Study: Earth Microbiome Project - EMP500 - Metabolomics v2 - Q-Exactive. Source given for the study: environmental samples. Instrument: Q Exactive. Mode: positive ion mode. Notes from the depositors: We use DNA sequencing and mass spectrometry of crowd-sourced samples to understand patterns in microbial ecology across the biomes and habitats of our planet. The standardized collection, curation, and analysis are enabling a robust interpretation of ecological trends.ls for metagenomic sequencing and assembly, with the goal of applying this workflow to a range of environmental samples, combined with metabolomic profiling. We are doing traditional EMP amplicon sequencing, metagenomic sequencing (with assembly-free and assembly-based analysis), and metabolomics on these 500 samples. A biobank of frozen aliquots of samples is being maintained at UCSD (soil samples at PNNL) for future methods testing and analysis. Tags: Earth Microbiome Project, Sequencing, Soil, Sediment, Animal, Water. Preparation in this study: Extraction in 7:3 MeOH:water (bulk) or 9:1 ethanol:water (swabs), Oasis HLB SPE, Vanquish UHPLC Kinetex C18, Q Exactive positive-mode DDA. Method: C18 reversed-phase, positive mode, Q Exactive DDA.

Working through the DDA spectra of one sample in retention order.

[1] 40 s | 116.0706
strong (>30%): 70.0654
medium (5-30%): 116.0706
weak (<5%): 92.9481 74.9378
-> Ion C5H10NO2+, likely [M+H]+ of C5H9NO2; structure open. Likely class: Carboxylic acids and derivatives.
Ranked candidates for C5H9NO2 [M+H]+: Proline, O=C(O)C1CCCN1 0.34 | Allylglycine, C=CCC(N)C(=O)O 0.05 | none of these 0.61
Fragment ions: m/z 70.0654 C4H8N+ (CH2O2 lost) | m/z 116.0706 precursor

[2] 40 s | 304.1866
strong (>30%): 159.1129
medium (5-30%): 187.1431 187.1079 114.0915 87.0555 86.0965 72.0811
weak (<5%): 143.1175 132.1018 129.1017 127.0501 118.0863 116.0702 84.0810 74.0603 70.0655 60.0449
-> Ion C13H26N3O5+, likely [M+H]+ of C13H25N3O5; structure open.
Ranked candidates for C13H25N3O5 [M+H]+: Ser-Val-Val, CC(C)C(NC(=O)C(NC(=O)C(N)CO)C(C)C)C(=O)O 0.32 | none of these 0.68
Fragment ions: m/z 60.0449 C2H6NO+ | m/z 72.0811 C4H10N+ | m/z 86.0965 C5H12N+ | m/z 87.0555 C3H7N2O+ | m/z 114.0915 C6H12NO+ (C7H14N2O4 lost) | m/z 127.0501 C5H7N2O2+ (C8H19NO3 lost) | m/z 132.1018 C6H14NO2+ (C7H12N2O3 lost) | m/z 159.1129 C7H15N2O2+ (C6H11NO3 lost) | m/z 187.1079 C8H15N2O3+ (C5H11NO2 lost)

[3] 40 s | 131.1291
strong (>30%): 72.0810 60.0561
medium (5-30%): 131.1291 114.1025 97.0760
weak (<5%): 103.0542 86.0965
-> [M+H]+ of C5H14N4: Agmatine, N=C(N)NCCCCN. Likely class: Organonitrogen compounds.
Ranked candidates for C5H14N4 [M+H]+: Agmatine, N=C(N)NCCCCN 0.95 | none of these 0.05
Fragment ions: m/z 72.0810 C4H10N+ (CH5N3 lost) | m/z 114.1025 C5H12N3+ (NH3 lost) | m/z 131.1291 precursor

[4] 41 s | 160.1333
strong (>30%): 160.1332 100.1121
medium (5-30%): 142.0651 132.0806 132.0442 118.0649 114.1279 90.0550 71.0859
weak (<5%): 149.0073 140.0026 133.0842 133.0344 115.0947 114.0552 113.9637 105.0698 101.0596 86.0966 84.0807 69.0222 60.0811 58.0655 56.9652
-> The ion is C8H18NO2+. Likely class: Carboxylic acids and derivatives.
Fragment ions: m/z 71.0859 C5H11+ (C3H7NO2 lost) | m/z 86.0966 C5H12N+ (C3H6O2 lost) | m/z 90.0550 C3H8NO2+ (C5H10 lost) | m/z 100.1121 C6H14N+ (C2H4O2 lost) | m/z 114.1279 C7H16N+ (CH2O2 lost) | m/z 160.1332 precursor

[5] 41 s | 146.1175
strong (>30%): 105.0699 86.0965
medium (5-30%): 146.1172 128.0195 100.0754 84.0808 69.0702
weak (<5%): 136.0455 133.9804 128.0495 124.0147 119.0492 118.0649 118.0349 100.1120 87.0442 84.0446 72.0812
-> The ion is C7H16NO2+.
Fragment ions: m/z 69.0702 C5H9+ (C2H7NO2 lost) | m/z 72.0812 C4H10N+ (C3H6O2 lost) | m/z 84.0808 C5H10N+ (C2H6O2 lost) | m/z 86.0965 C5H12N+ (C2H4O2 lost) | m/z 100.0754 C5H10NO+ (C2H6O lost) | m/z 146.1172 precursor

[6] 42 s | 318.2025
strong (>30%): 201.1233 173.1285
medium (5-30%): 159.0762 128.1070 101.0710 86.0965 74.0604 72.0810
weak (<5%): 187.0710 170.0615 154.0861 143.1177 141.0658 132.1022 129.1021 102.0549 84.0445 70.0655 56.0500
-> Ion C14H28N3O5+, likely [M+H]+ of C14H27N3O5; structure open. Likely class: Polypeptides.
Ranked candidates for C14H27N3O5 [M+H]+: Thr-Val-Val, CC(C)C(NC(=O)C(NC(=O)C(N)C(C)O)C(C)C)C(=O)O 0.15 | Ser-Leu-Val, CC(C)CC(NC(=O)C(N)CO)C(=O)NC(C(=O)O)C(C)C 0.03 | none of these 0.82
Fragment ions: m/z 70.0655 C4H8N+ | m/z 72.0810 C4H10N+ | m/z 74.0604 C3H8NO+ | m/z 86.0965 C5H12N+ | m/z 101.0710 C4H9N2O+ | m/z 128.1070 C7H14NO+ (C7H14N2O4 lost) | m/z 129.1021 C6H13N2O+ (C8H15NO4 lost) | m/z 141.0658 C6H9N2O2+ (C8H19NO3 lost) | m/z 154.0861 C8H12NO2+ (C6H16N2O3 lost) | m/z 159.0762 C6H11N2O3+ (C8H17NO2 lost) | m/z 173.1285 C8H17N2O2+ (C6H11NO3 lost) | m/z 187.0710 C7H11N2O4+ (C7H17NO lost) | m/z 201.1233 C9H17N2O3+ (C5H11NO2 lost)

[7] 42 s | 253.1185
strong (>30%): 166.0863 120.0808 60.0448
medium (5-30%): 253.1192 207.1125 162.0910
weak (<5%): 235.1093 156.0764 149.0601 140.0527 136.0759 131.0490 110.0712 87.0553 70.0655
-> Formula C12H16N2O4, ion [M+H]+. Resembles Ser-phe (NC(CO)C(=O)NC(Cc1ccccc1)C(=O)O) but not peak for peak; possibly an isomer. Compound class: Carboxylic acids and derivatives.
Fragment ions: m/z 60.0448 C2H6NO+ (C10H11NO3 lost) | m/z 70.0655 C4H8N+ (C8H9NO4 lost) | m/z 87.0553 C3H7N2O+ (C9H10O3 lost) | m/z 120.0808 C8H10N+ (C4H7NO4 lost) | m/z 131.0490 C9H7O+ (C3H10N2O3 lost) | m/z 136.0759 C8H10NO+ (C4H7NO3 lost) | m/z 149.0601 C9H9O2+ (C3H8N2O2 lost) | m/z 162.0910 C10H12NO+ (C2H5NO3 lost) | m/z 166.0863 C9H12NO2+ (C3H5NO2 lost) | m/z 207.1125 C11H15N2O2+ (CH2O2 lost) | m/z 253.1192 precursor

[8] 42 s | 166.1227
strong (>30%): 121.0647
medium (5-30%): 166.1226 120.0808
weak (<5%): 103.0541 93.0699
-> The ion is C10H16NO+.
Fragment ions: m/z 120.0808 C8H10N+ (C2H6O lost) | m/z 121.0647 C8H9O+ (C2H7N lost) | m/z 166.1226 precursor

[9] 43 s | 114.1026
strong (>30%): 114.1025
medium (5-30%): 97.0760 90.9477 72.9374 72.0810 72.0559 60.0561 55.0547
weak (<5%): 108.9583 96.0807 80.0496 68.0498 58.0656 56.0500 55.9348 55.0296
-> The ion is C5H12N3+.
Fragment ions: m/z 55.0296 C2H3N2+ (C3H9N lost) | m/z 55.0547 C4H7+ (CH5N3 lost) | m/z 56.0500 C3H6N+ (C2H6N2 lost) | m/z 72.0810 C4H10N+ (CH2N2 lost) | m/z 97.0760 C5H9N2+ (NH3 lost) | m/z 114.1025 precursor

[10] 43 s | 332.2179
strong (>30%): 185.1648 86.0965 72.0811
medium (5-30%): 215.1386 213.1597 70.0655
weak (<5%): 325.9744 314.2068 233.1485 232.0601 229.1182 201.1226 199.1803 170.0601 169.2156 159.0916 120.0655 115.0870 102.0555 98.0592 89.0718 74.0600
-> Ion C15H30N3O5+, likely [M+H]+ of C15H29N3O5; structure open.
Ranked candidates for C15H29N3O5 [M+H]+: Leu-Val-Thr, CC(C)CC(N)C(=O)NC(C(=O)NC(C(=O)O)C(C)O)C(C)C 0.09 | Ile-Val-Thr, CCC(C)C(N)C(=O)NC(C(=O)NC(C(=O)O)C(C)O)C(C)C 0.03 | none of these 0.88
Fragment ions: m/z 70.0655 C4H8N+ | m/z 72.0811 C4H10N+ | m/z 86.0965 C5H12N+ | m/z 159.0916 C10H11N2+ (C5H19NO5 lost) | m/z 185.1648 C10H21N2O+ (C5H9NO4 lost) | m/z 199.1803 C11H23N2O+ (C4H7NO4 lost) | m/z 213.1597 C11H21N2O2+ (C4H9NO3 lost) | m/z 215.1386 C10H19N2O3+ (C5H11NO2 lost) | m/z 314.2068 C15H28N3O4+ (H2O lost)

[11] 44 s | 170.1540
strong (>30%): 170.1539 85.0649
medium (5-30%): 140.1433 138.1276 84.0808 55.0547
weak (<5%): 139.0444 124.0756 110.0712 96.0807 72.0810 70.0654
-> The ion is C10H20NO+.
Fragment ions: m/z 55.0547 C4H7+ (C6H13NO lost) | m/z 84.0808 C5H10N+ (C5H10O lost) | m/z 85.0649 C5H9O+ (C5H11N lost) | m/z 138.1276 C9H16N+ (CH4O lost) | m/z 140.1433 C9H18N+ (CH2O lost) | m/z 170.1539 precursor

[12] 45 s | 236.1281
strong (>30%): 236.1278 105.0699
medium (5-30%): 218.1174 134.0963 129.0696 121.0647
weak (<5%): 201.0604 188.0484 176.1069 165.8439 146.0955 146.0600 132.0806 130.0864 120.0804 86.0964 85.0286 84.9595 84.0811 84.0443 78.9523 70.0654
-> The ion is C13H18NO3+.
Fragment ions: m/z 70.0654 C4H8N+ (C9H10O3 lost) | m/z 86.0964 C5H12N+ (C8H6O3 lost) | m/z 105.0699 C8H9+ (C5H9NO3 lost) | m/z 120.0804 C8H10N+ (C5H8O3 lost) | m/z 121.0647 C8H9O+ (C5H9NO2 lost) | m/z 129.0696 C10H9+ (C3H9NO3 lost) | m/z 130.0864 C6H12NO2+ (C7H6O lost) | m/z 134.0963 C9H12N+ (C4H6O3 lost) | m/z 146.0955 C10H12N+ (C3H6O3 lost) | m/z 176.1069 C11H14NO+ (C2H4O2 lost) | m/z 218.1174 C13H16NO2+ (H2O lost) | m/z 236.1278 precursor

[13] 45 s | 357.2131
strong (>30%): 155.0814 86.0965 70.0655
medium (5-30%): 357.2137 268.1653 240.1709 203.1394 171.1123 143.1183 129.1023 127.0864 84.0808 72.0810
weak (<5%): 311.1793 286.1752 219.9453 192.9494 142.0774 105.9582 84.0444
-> Ion C16H29N4O5+, likely [M+H]+ of C16H28N4O5; structure open. Likely class: Polypeptides.
Ranked candidates for C16H28N4O5 [M+H]+: CCC(C)C(NC(=O)CNC(=O)C1CCCN1)C(=O)NC(C)C(=O)O (in silico) 0.08 | CC(C)CC(NC(=O)CNC(=O)C1CCCN1)C(=O)NC(C)C(=O)O (in silico) 0.03 | none of these 0.89
Fragment ions: m/z 70.0655 C4H8N+ | m/z 72.0810 C4H10N+ | m/z 84.0444 C4H6NO+ | m/z 84.0808 C5H10N+ | m/z 86.0965 C5H12N+ | m/z 127.0864 C6H11N2O+ | m/z 129.1023 C6H13N2O+ | m/z 143.1183 C7H15N2O+ | m/z 155.0814 C7H11N2O2+ | m/z 171.1123 C8H15N2O2+ (C8H14N2O3 lost) | m/z 203.1394 C9H19N2O3+ (C7H10N2O2 lost) | m/z 240.1709 C12H22N3O2+ (C4H7NO3 lost) | m/z 268.1653 C13H22N3O3+ (C3H7NO2 lost) | m/z 286.1752 C13H24N3O4+ (C3H5NO lost) | m/z 357.2137 precursor

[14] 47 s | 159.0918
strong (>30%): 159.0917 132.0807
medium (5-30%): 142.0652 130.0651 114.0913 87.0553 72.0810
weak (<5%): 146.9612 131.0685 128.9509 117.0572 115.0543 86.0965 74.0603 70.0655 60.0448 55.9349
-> The ion is C10H11N2+.
Fragment ions: m/z 115.0543 C9H7+ (CH4N2 lost) | m/z 130.0651 C9H8N+ (CH3N lost) | m/z 132.0807 C9H10N+ (HCN lost) | m/z 142.0652 C10H8N+ (NH3 lost) | m/z 159.0917 precursor

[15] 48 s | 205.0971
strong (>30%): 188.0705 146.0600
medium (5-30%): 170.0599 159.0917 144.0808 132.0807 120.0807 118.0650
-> Level 2: Tryptophan | C11H12N2O2 | [M+H]+ | NC(Cc1c[nH]c2ccccc12)C(=O)O Alternative with the same formula: O=C(O)CNCc1c[nH]c2ccccc12. Class: Indoles and derivatives.
Fragment ions: m/z 118.0650 C8H8N+ (C3H5NO2 lost) | m/z 132.0807 C9H10N+ (C2H3NO2 lost) | m/z 144.0808 C10H10N+ (CH3NO2 lost) | m/z 146.0600 C9H8NO+ (C2H5NO lost) | m/z 159.0917 C10H11N2+ (CH2O2 lost) | m/z 170.0599 C11H8NO+ (H2O + NH3 lost) | m/z 188.0705 C11H10NO2+ (NH3 lost)

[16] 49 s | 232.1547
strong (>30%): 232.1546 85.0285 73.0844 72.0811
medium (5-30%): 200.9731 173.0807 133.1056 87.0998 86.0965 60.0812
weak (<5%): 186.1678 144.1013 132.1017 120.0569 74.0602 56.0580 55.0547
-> [M+H]+ of CAR 4:0, C11H21NO4 (rule-based lipid annotation).
Fragment ions: m/z 60.0812 C3H10N+ (C8H12O4 lost) | m/z 72.0811 C4H10N+ (C7H12O4 lost) | m/z 85.0285 C4H5O2+ (C7H17NO2 lost) | m/z 86.0965 C5H12N+ (C6H10O4 lost) | m/z 173.0807 C8H13O4+ (C3H9N lost) | m/z 232.1546 precursor

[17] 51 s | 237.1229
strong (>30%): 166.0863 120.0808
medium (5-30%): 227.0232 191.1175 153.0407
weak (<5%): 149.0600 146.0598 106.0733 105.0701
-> Ion C12H17N2O3+, likely [M+H]+ of C12H16N2O3; structure open. Likely class: Carboxylic acids and derivatives.
Ranked candidates for C12H16N2O3 [M+H]+: Ala-phe, CC(N)C(=O)NC(Cc1ccccc1)C(=O)O 0.30 | none of these 0.70
Fragment ions: m/z 105.0701 C8H9+ (C4H8N2O3 lost) | m/z 120.0808 C8H10N+ (C4H7NO3 lost) | m/z 166.0863 C9H12NO2+ (C3H5NO lost) | m/z 191.1175 C11H15N2O+ (CH2O2 lost)

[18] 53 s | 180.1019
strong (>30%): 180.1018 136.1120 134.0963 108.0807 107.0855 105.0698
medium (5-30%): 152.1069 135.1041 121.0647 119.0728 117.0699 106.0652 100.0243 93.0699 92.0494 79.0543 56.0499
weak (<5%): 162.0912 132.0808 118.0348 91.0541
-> Ion C10H14NO2+, likely [M+H]+ of C10H13NO2; structure open.
Fragment ions: m/z 56.0499 C3H6N+ (C7H8O2 lost) | m/z 79.0543 C6H7+ (C4H7NO2 lost) | m/z 91.0541 C7H7+ (C3H7NO2 lost) | m/z 92.0494 C6H6N+ (C4H8O2 lost) | m/z 93.0699 C7H9+ (C3H5NO2 lost) | m/z 105.0698 C8H9+ (C2H5NO2 lost) | m/z 106.0652 C7H8N+ (C3H6O2 lost) | m/z 107.0855 C8H11+ (C2H3NO2 lost) | m/z 108.0807 C7H10N+ (C3H4O2 lost) | m/z 117.0699 C9H9+ (CH5NO2 lost) | m/z 121.0647 C8H9O+ (C2H5NO lost) | m/z 132.0808 C9H10N+ (CH4O2 lost) | m/z 134.0963 C9H12N+ (CH2O2 lost) | m/z 135.1041 C9H13N+• | m/z 136.1120 C9H14N+ (CO2 lost) | m/z 152.1069 C9H14NO+ (CO lost) | m/z 180.1018 precursor
